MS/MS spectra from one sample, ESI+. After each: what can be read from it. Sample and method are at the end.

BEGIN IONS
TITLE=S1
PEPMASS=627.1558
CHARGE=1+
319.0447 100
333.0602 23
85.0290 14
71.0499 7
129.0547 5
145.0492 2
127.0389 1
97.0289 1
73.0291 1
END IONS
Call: Fragment formulas: 333.0602 C16H13O8+, 319.0447 C15H11O8+. [M+H]+ of C27H30O17: myricetin-3-rutinoside, CC1OC(OCC2OC(Oc3c(-c4cc(O)c(O)c(O)c4)oc4cc(O)cc(O)c4c3=O)C(O)C(O)C2O)C(O)C(O)C1O, or an isomer much like it. Likely class: Flavonoids. (p = 0.92). Retention 259 s.

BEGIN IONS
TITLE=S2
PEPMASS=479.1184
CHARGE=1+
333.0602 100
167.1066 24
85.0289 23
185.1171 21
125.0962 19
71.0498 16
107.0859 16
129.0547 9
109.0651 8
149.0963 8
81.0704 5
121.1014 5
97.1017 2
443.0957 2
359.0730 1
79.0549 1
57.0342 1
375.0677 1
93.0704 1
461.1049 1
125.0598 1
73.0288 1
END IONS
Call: Peaks explained: 333.0602 C16H13O8+, 185.1171 C10H17O3+, 167.1066 C10H15O2+, 125.0962 C8H13O+, 85.0289 C4H5O2+, 71.0498 C4H7O+. Composition C22H23O12+; not identified further. (p = 1.00). Retention 265 s.

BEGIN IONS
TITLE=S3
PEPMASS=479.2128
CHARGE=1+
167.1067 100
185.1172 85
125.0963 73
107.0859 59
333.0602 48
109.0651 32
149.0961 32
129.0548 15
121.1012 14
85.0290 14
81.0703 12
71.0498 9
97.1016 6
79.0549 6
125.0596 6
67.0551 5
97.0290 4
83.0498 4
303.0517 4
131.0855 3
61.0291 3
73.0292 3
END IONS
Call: Fragments: 185.1172 C10H17O3+, 167.1067 C10H15O2+, 149.0961 C10H13O+, 125.0963 C8H13O+, 109.0651 C7H9O+, 107.0859 C8H11+. Ion C21H35O12+, likely [M+H]+ of C21H34O12; structure open. (p = 0.82). Retention 267 s.

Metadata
Sample origin: Goeppertia ornata
Instrument: Orbitrap Fusion
Setting: botanical garden, adult live plants
Material: leaf
Data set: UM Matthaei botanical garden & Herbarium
Tags: Plant peptides
